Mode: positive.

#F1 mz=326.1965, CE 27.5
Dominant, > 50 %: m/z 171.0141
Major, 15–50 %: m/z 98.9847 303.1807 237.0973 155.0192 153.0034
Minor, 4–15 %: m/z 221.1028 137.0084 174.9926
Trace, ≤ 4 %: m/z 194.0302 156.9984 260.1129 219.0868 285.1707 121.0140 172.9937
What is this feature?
Unassigned.

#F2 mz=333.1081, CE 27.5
Dominant, > 50 %: m/z 333.1079 [C16H17N2O6+ precursor] 315.0974 [C16H15N2O5+] 197.0710 [C12H9N2O+]
Major, 15–50 %: m/z 243.0764 [C13H11N2O3+] 169.0760 [C11H9N2+] 273.0872 [C14H13N2O4+] 269.0920 [C15H13N2O3+]
Minor, 4–15 %: m/z 297.0875 [C16H13N2O4+] 181.0758 [C12H9N2+] 227.0818 [C13H11N2O2+] 98.9847 251.0820 [C15H11N2O2+] 198.0790 [C12H10N2O+•] 209.0709 [C13H9N2O+] 223.0863 [C14H11N2O+] 185.0712 [C11H9N2O+] 211.0871 [C13H11N2O+] 195.0919 [C13H11N2+] 146.0597 [C9H8NO+] 84.0814 [C5H10N+] 70.0660 [C4H8N+] 154.0648 [C11H8N+]
Best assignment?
Ion C16H17N2O6+, likely [M+H]+ of C16H16N2O6; structure open.

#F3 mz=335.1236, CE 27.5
Dominant, > 50 %: m/z 335.1238 [C16H19N2O6+ precursor] 287.1027 [C15H15N2O4+] 245.0922 [C13H13N2O3+] 317.1133 [C16H17N2O5+] 188.0707 [C11H10NO2+] 144.0808 [C10H10N+]
Major, 15–50 %: m/z 146.0601 [C9H8NO+] 181.0761 [C12H9N2+] 169.0760 [C11H9N2+] 172.0756 [C11H10NO+] 130.0652 [C9H8N+] 132.0809 [C9H10N+] 118.0655 [C8H8N+] 179.0338 [C9H7O4+]
Minor, 4–15 %: m/z 170.0604 [C11H8NO+] 199.0871 [C12H11N2O+] 299.1021 [C16H15N2O4+] 171.0921 [C11H11N2+] 307.1288 [C15H19N2O5+] 271.1063 [C12H17NO6+•] 124.0760 [C7H10NO+] 154.0651 [C11H8N+]
Annotation?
Ion C16H19N2O6+, likely [M+H]+ of C16H18N2O6; structure open.

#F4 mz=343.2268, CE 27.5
Dominant, > 50 %: m/z 151.0755 [C9H11O2+]
Major, 15–50 %: m/z 95.0861 [C7H11+] 191.1067 [C12H15O2+] 105.0703 [C8H9+] 343.2268 [C22H31O3+ precursor] 145.1012 [C11H13+] 93.0705 [C7H9+] 163.1118 [C11H15O+] 107.0860 [C8H11+] 123.0809 [C8H11O+] 95.0498 [C6H7O+] 91.0549 [C7H7+] 81.0706 [C6H9+] 67.0550 [C5H7+]
Minor, 4–15 %: m/z 119.0860 [C9H11+] 117.0703 [C9H9+] 135.0805 [C9H11O+] 221.1532 [C14H21O2+] 177.0912 [C11H13O2+] 71.0498 [C4H7O+] 121.1016 [C9H13+] 79.0549 [C6H7+]
What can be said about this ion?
Ion C22H31O3+, likely [M+H]+ of C22H30O3; structure open.

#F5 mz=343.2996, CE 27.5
Dominant, > 50 %: m/z 95.0861 [C7H11+] 81.0706 [C6H9+] 343.2981 [C24H39O+ precursor] 119.0858 [C9H11+] 109.1016 [C8H13+]
Major, 15–50 %: m/z 107.0859 [C8H11+] 93.0705 [C7H9+] 123.1171 [C9H15+] 121.1017 [C9H13+] 325.2889 [C24H37+] 69.0707 [C5H9+] 135.1169 [C10H15+] 67.0551 [C5H7+] 133.1015 [C10H13+] 137.1326 [C10H17+] 105.0704 [C8H9+] 149.1328 [C11H17+] 159.1171 [C12H15+] 147.1169 [C11H15+] 85.0655 [C5H9O+] 163.1482 [C12H19+] 145.1013 [C11H13+]
Identity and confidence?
Ion formula C24H39O+; adduct and structure open. Likely class: Steroids and steroid derivatives.

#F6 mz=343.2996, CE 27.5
Dominant, > 50 %: m/z 119.0859 [C9H11+] 343.2996 [C24H39O+ precursor]
Major, 15–50 %: m/z 69.0707 [C5H9+] 95.0861 [C7H11+] 81.0705 [C6H9+] 107.0860 [C8H11+] 109.1016 [C8H13+] 121.1014 [C9H13+] 93.0704 [C7H9+] 85.0655 [C5H9O+] 145.1014 [C11H13+] 123.1172 [C9H15+] 83.0862 [C6H11+] 55.0551 [C4H7+] 67.0550 [C5H7+] 159.1167 [C12H15+] 133.1014 [C10H13+] 105.0702 [C8H9+]
Minor, 4–15 %: m/z 135.1168 [C10H15+] 111.1173 [C8H15+] 173.1329 [C13H17+] 147.1169 [C11H15+]
Identity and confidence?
Ion formula C24H39O+; adduct and structure open. Likely class: Steroids and steroid derivatives.

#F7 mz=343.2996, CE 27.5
Dominant, > 50 %: m/z 95.0861 [C7H11+] 343.2994 [C24H39O+ precursor] 109.1016 [C8H13+] 81.0706 [C6H9+] 107.0860 [C8H11+]
Major, 15–50 %: m/z 93.0704 [C7H9+] 121.1014 [C9H13+] 191.1796 [C14H23+] 119.0859 [C9H11+] 135.1169 [C10H15+] 105.0703 [C8H9+] 123.1171 [C9H15+] 67.0551 [C5H7+] 133.1014 [C10H13+] 189.1637 [C14H21+] 203.1797 [C15H23+] 147.1169 [C11H15+] 163.1484 [C12H19+] 217.1951 [C16H25+] 69.0707 [C5H9+] 79.0550 [C6H7+] 325.2896 [C24H37+]
Identity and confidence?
Ion formula C24H39O+; adduct and structure open. Likely class: Steroids and steroid derivatives.

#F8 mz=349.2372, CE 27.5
Dominant, > 50 %: m/z 105.0703 [C8H9+] 81.0706 [C6H9+] 67.0551 [C5H7+] 91.0548 [C7H7+] 69.0707 [C5H9+] 93.0705 [C7H9+] 275.2007 [C18H27O2+] 79.0550 [C6H7+] 133.1014 [C10H13+] 95.0861 [C7H11+] 119.0859 [C9H11+]
Major, 15–50 %: m/z 107.0496 [C7H7O+] 81.0342 [C5H5O+] 131.0857 [C10H11+] 349.2373 [C21H33O4+ precursor] 97.0653 [C6H9O+] 55.0551 [C4H7+] 107.0860 [C8H11+] 95.0133 [C5H3O2+] 179.1431 [C12H19O+] 145.1013 [C11H13+] 95.0497 [C6H7O+]
Identity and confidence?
Ion formula C21H33O4+; adduct and structure open.

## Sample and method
Organism listed for the study: Tamarindus indica
Instrument: Q Exactive
Study: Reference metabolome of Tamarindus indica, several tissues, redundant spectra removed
